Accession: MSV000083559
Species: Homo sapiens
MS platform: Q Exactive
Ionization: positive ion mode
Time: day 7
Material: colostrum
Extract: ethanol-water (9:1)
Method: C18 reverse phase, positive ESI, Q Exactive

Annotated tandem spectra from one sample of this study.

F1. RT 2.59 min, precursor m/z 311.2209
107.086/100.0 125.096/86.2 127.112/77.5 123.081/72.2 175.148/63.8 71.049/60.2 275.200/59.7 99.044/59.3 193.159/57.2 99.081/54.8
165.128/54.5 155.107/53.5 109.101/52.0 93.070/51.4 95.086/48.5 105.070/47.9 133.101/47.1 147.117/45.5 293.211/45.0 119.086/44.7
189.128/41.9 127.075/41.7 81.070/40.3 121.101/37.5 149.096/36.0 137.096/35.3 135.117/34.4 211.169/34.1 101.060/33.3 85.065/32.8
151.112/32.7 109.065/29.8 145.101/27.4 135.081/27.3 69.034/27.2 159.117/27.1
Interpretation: The ion is C18H31O4+. Confidence 1.00.
Assigned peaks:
  293.211 C18H29O3+ (H2O lost)
  275.200 C18H27O2+ (2 H2O lost)
  211.169 C13H23O2+
  193.159 C13H21O+
  175.148 C13H19+
  165.128 C11H17O+
  159.117 C12H15+
  155.107 C9H15O2+
  151.112 C10H15O+
  149.096 C10H13O+
  147.117 C11H15+
  145.101 C11H13+
  137.096 C9H13O+
  135.117 C10H15+
  133.101 C10H13+
  127.112 C8H15O+
  127.075 C7H11O2+
  119.086 C9H11+
  109.101 C8H13+
  109.065 C7H9O+
  107.086 C8H11+
  105.070 C8H9+
  101.060 C5H9O2+
  99.081 C6H11O+
  99.044 C5H7O2+
  95.086 C7H11+
  93.070 C7H9+
  85.065 C5H9O+
  81.070 C6H9+
  71.049 C4H7O+
  69.034 C4H5O+

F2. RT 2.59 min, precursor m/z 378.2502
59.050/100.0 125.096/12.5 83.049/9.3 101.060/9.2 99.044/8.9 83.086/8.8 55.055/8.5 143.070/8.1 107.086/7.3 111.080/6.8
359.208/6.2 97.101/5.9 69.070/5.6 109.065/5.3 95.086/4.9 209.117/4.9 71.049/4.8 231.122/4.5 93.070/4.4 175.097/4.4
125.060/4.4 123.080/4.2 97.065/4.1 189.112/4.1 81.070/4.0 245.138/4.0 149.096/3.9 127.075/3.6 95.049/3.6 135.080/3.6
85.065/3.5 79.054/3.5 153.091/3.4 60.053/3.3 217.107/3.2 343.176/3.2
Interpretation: Ion C18H36NO7+, likely [M+NH4]+ of C18H32O7; structure open. Confidence 0.97.
Assigned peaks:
  231.122 C11H19O5+
  189.112 C9H17O4+
  175.097 C8H15O4+
  143.070 C7H11O3+
  125.060 C7H9O2+
  111.080 C7H11O+
  109.065 C7H9O+
  107.086 C8H11+
  101.060 C5H9O2+
  99.044 C5H7O2+
  97.101 C7H13+
  97.065 C6H9O+
  95.086 C7H11+
  93.070 C7H9+
  83.086 C6H11+
  83.049 C5H7O+
  71.049 C4H7O+
  69.070 C5H9+
  59.050 C3H7O+
  55.055 C4H7+

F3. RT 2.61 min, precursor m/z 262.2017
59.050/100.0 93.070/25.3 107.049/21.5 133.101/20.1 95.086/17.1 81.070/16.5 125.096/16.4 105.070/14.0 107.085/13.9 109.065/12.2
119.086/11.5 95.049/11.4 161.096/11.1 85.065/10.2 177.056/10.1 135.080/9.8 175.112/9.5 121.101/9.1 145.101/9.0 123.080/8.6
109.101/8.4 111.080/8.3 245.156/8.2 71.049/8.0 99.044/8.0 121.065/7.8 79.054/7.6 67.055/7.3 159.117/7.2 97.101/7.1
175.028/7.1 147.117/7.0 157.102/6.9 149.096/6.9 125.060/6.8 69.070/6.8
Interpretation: Ion C13H28NO4+, likely [M+NH4]+ of C13H24O4; structure open. Confidence 0.93.
Assigned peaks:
  159.117 C12H15+
  149.096 C10H13O+
  147.117 C11H15+
  145.101 C11H13+
  133.101 C10H13+
  125.060 C7H9O2+
  121.065 C8H9O+
  119.086 C9H11+
  111.080 C7H11O+
  109.101 C8H13+
  109.065 C7H9O+
  107.085 C8H11+
  107.049 C7H7O+
  105.070 C8H9+
  99.044 C5H7O2+
  97.101 C7H13+
  95.086 C7H11+
  95.049 C6H7O+
  93.070 C7H9+
  85.065 C5H9O+
  81.070 C6H9+
  79.054 C6H7+
  71.049 C4H7O+
  69.070 C5H9+
  67.055 C5H7+
  59.050 C3H7O+
